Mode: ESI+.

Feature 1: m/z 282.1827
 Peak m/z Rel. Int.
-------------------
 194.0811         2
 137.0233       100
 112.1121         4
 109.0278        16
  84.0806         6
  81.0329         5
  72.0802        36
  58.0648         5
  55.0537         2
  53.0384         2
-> C14H24N3O3+; most likely C14H23N3O3 as [M+H]+. No structure assigned. Retention time: 1.0 min.
Peak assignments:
58.0648 = C3H8N+
72.0802 = C4H10N+
81.0329 = C5H5O+
84.0806 = C5H10N+
109.0278 = C6H5O2+
137.0233 = C7H5O3+
Chance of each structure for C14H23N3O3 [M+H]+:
N-[3-(4-aminobutylamino)propyl]-2,3-dihydroxybenzamide, NCCCCNCCCNC(=O)c1cccc(O)c1O, p=0.09
N-[3-(4-aminobutylamino)propyl]-3,4-dihydroxybenzamide, NCCCCNCCCNC(=O)c1ccc(O)c(O)c1, p=0.09
NCCCCNCCCNC(=O)c1cc(O)ccc1O (in silico), p=0.06
NCCCNCCCCNC(=O)c1cc(O)ccc1O (in silico), p=0.03
something else, p=0.73

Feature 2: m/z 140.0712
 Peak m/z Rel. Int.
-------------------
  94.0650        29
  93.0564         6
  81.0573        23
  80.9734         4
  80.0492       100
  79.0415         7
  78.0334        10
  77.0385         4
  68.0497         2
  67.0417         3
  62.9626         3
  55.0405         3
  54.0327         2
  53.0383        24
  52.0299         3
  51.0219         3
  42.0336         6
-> C7H10NO2+; most likely C7H9NO2 as [M+H]+. No structure assigned. Retention time: 1.1 min.
Peak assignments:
42.0336 = C2H4N+ loss of C5H6O2
53.0383 = C4H5+ loss of C3H5NO2
78.0334 = C5H4N+ loss of C2H6O2
80.0492 = C5H6N+ loss of C2H4O2
94.0650 = C6H8N+ loss of CH2O2

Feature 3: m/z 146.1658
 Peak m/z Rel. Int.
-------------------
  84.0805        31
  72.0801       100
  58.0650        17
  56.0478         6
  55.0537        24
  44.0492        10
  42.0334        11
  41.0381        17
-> Level 2: spermidine | C7H19N3 | [M+H]+ | NCCCCNCCCN. Retention time: 0.9 min.
Peak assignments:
41.0381 = C3H5+
42.0334 = C2H4N+
44.0492 = C2H6N+
55.0537 = C4H7+ loss of C3H13N3
58.0650 = C3H8N+ loss of C4H12N2
72.0801 = C4H10N+ from *CCCCN

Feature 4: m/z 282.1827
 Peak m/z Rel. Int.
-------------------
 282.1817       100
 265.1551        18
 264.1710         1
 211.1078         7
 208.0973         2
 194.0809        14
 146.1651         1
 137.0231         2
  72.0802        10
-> C14H24N3O3+; most likely C14H23N3O3 as [M+H]+. No structure assigned. Retention time: 1.0 min.
Peak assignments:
72.0802 = C4H10N+
137.0231 = C7H5O3+
146.1651 = C7H20N3+
194.0809 = C10H12NO3+ loss of C4H12N2
208.0973 = C11H14NO3+ loss of C3H10N2
211.1078 = C10H15N2O3+ loss of C4H9N
265.1551 = C14H21N2O3+ loss of NH3
282.1817 = C14H24N3O3+ (precursor)

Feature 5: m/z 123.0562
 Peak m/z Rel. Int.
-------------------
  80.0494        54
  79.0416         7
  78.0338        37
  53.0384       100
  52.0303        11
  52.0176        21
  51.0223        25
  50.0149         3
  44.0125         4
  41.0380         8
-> Level 2: Nicotinamide | C6H6N2O | [M+H]+ | N=C(O)c1cccnc1. Retention time: 1.1 min.
Peak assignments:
41.0380 = C3H5+ loss of C3H2N2O
51.0223 = C4H3+ loss of C2H4N2O
52.0176 = C3H2N+ loss of C3H5NO
53.0384 = C4H5+ loss of C2H2N2O
78.0338 = C5H4N+ loss of CH3NO
80.0494 = C5H6N+ loss of HNCO

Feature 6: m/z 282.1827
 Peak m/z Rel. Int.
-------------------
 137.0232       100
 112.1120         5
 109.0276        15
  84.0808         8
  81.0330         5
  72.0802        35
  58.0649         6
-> C14H24N3O3+; most likely C14H23N3O3 as [M+H]+. No structure assigned. Class: Benzene and substituted derivatives. Retention time: 1.0 min.
Peak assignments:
58.0649 = C3H8N+
72.0802 = C4H10N+
81.0330 = C5H5O+
84.0808 = C5H10N+
109.0276 = C6H5O2+
112.1120 = C7H14N+
137.0232 = C7H5O3+
Chance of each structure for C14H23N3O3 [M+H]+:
N-[3-(4-aminobutylamino)propyl]-2,3-dihydroxybenzamide, NCCCCNCCCNC(=O)c1cccc(O)c1O, p=0.09
N-[3-(4-aminobutylamino)propyl]-3,4-dihydroxybenzamide, NCCCCNCCCNC(=O)c1ccc(O)c(O)c1, p=0.09
NCCCCNCCCNC(=O)c1cc(O)ccc1O (in silico), p=0.06
NCCCNCCCCNC(=O)c1cc(O)ccc1O (in silico), p=0.03
something else, p=0.73

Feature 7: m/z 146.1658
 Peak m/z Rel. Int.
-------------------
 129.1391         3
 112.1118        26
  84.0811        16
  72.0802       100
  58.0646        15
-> C7H19N3, seen as [M+H]+; assigned to spermidine, NCCCCNCCCN. Class: Organonitrogen compounds. Retention time: 0.9 min.
Peak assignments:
58.0646 = C3H8N+ loss of C4H12N2
72.0802 = C4H10N+ from *CCCCN
Chance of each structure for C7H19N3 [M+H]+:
spermidine, NCCCCNCCCN, p=0.94
something else, p=0.06

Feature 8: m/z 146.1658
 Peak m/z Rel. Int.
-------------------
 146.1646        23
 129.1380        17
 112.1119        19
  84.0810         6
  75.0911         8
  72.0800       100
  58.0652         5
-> Putatively spermidine (C7H19N3, [M+H]+): NCCCCNCCCN. Class: Organic nitrogen compounds / Organonitrogen compounds. Retention time: 0.9 min.
Peak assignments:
58.0652 = C3H8N+ loss of C4H12N2
72.0800 = C4H10N+ from *CCCCN
75.0911 = C3H11N2+ loss of C4H9N
129.1380 = C7H17N2+ loss of NH3
146.1646 = C7H20N3+ (precursor)

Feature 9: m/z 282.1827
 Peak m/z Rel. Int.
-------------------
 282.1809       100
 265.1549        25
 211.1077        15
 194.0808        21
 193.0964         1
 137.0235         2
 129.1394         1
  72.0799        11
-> C14H24N3O3+; most likely C14H23N3O3 as [M+H]+. No structure assigned. Class: Benzene and substituted derivatives. Retention time: 0.9 min.
Peak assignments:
72.0799 = C4H10N+
137.0235 = C7H5O3+
194.0808 = C10H12NO3+ loss of C4H12N2
211.1077 = C10H15N2O3+ loss of C4H9N
265.1549 = C14H21N2O3+ loss of NH3
282.1809 = C14H24N3O3+ (precursor)

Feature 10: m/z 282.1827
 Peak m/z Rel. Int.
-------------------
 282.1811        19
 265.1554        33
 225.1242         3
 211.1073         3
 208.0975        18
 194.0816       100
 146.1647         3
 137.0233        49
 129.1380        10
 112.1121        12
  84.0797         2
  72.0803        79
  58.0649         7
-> C14H24N3O3+; most likely C14H23N3O3 as [M+H]+. No structure assigned. Class: Benzene and substituted derivatives. Retention time: 1.0 min.
Peak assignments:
58.0649 = C3H8N+
72.0803 = C4H10N+
112.1121 = C7H14N+
129.1380 = C7H17N2+
137.0233 = C7H5O3+
194.0816 = C10H12NO3+ loss of C4H12N2
265.1554 = C14H21N2O3+ loss of NH3
282.1811 = C14H24N3O3+ (precursor)

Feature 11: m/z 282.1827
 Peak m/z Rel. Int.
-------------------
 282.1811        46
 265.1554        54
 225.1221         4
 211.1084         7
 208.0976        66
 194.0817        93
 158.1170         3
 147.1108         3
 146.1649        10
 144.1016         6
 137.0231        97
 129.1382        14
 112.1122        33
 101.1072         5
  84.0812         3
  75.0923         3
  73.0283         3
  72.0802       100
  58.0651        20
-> C14H24N3O3+; most likely C14H23N3O3 as [M+H]+. No structure assigned. Class: Benzene and substituted derivatives. Retention time: 1.0 min.
Peak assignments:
58.0651 = C3H8N+
72.0802 = C4H10N+
101.1072 = C5H13N2+
112.1122 = C7H14N+
129.1382 = C7H17N2+
137.0231 = C7H5O3+
144.1016 = C7H14NO2+
146.1649 = C7H20N3+
194.0817 = C10H12NO3+ loss of C4H12N2
265.1554 = C14H21N2O3+ loss of NH3
282.1811 = C14H24N3O3+ (precursor)

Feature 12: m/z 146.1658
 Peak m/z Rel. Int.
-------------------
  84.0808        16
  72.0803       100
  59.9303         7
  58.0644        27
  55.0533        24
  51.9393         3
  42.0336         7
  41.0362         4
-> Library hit: spermidine; C7H19N3; [M+H]+; NCCCCNCCCN. (Organonitrogen compounds). Retention time: 0.9 min.
Peak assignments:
42.0336 = C2H4N+
55.0533 = C4H7+ loss of C3H13N3
58.0644 = C3H8N+ loss of C4H12N2
72.0803 = C4H10N+ from *CCCCN

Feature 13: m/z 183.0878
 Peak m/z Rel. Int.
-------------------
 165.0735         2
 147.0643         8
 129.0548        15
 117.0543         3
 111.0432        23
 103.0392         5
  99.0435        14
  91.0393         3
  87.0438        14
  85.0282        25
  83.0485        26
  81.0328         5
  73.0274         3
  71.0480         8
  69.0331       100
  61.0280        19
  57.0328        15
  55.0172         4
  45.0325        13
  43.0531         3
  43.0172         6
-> Tentative: Mannitol (C6H14O6, [M+H]+), OCC(O)C(O)C(O)C(O)CO, or a close isomer. Retention time: 1.1 min.
Peak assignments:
55.0172 = C3H3O+
57.0328 = C3H5O+
61.0280 = C2H5O2+
69.0331 = C4H5O+
71.0480 = C4H7O+
73.0274 = C3H5O2+
81.0328 = C5H5O+
83.0485 = C5H7O+
85.0282 = C4H5O2+ loss of C2H10O4
87.0438 = C4H7O2+ loss of C2H8O4
91.0393 = C3H7O3+ loss of C3H8O3
99.0435 = C5H7O2+ loss of CH8O4
103.0392 = C4H7O3+ loss of C2H8O3
111.0432 = C6H7O2+ loss of H8O4
117.0543 = C5H9O3+ loss of CH6O3
129.0548 = C6H9O3+ loss of 3 H2O
147.0643 = C6H11O4+ loss of 2 H2O

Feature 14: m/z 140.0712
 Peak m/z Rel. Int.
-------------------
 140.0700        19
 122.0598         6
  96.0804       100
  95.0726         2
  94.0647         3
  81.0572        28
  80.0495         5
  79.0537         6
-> C7H10NO2+; most likely C7H9NO2 as [M+H]+. No structure assigned. Class: Pyrroles. Retention time: 1.1 min.
Peak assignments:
79.0537 = C6H7+ loss of CH3NO2
80.0495 = C5H6N+ loss of C2H4O2
96.0804 = C6H10N+ loss of CO2
122.0598 = C7H8NO+ loss of H2O
140.0700 = C7H10NO2+ (precursor)

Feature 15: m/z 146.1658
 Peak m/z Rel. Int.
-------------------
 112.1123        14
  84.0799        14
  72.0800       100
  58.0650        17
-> Neutral formula C7H19N3 ([M+H]+); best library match spermidine, SMILES C(CCN)CNCCCN. Retention time: 0.9 min.
Peak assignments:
58.0650 = C3H8N+ loss of C4H12N2
72.0800 = C4H10N+ from *CCCCN

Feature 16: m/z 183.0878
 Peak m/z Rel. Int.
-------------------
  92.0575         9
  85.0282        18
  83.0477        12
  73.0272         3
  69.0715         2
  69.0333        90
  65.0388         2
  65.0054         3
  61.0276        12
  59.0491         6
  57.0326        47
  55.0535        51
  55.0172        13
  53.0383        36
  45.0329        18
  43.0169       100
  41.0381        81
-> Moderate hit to Mannitol, OCC(O)C(O)C(O)C(O)CO; C6H14O6 as [M+H]+. The formula is firmer than the structure. Class: Organooxygen compounds. Retention time: 1.1 min.
Peak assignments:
41.0381 = C3H5+
43.0169 = C2H3O+
45.0329 = C2H5O+
53.0383 = C4H5+
55.0172 = C3H3O+
55.0535 = C4H7+
57.0326 = C3H5O+
59.0491 = C3H7O+
61.0276 = C2H5O2+
69.0333 = C4H5O+
73.0272 = C3H5O2+
85.0282 = C4H5O2+ loss of C2H10O4

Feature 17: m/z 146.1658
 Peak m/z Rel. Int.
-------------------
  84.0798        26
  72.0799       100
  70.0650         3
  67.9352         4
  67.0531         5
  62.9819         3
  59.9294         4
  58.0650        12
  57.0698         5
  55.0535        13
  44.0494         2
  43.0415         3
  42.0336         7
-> Neutral formula C7H19N3 ([M+H]+); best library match spermidine, SMILES NCCCCNCCCN. Compound class: Organonitrogen compounds. Retention time: 0.9 min.
Peak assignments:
42.0336 = C2H4N+
44.0494 = C2H6N+
55.0535 = C4H7+ loss of C3H13N3
58.0650 = C3H8N+ loss of C4H12N2
70.0650 = C4H8N+ loss of C3H12N2
72.0799 = C4H10N+ from *CCCCN

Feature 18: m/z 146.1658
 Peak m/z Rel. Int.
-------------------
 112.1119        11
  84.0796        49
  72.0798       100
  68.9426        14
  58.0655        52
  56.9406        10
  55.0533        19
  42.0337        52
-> Neutral formula C7H19N3 ([M+H]+); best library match spermidine, SMILES NCCCCNCCCN. Class: Organic nitrogen compounds > Organonitrogen compounds. Retention time: 0.8 min.
Peak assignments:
42.0337 = C2H4N+
55.0533 = C4H7+ loss of C3H13N3
58.0655 = C3H8N+ loss of C4H12N2
72.0798 = C4H10N+ from *CCCCN

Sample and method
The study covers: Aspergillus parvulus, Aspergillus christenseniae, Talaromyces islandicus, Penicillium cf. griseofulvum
Acquired on: 6545 Q-TOF LC/MS
Project: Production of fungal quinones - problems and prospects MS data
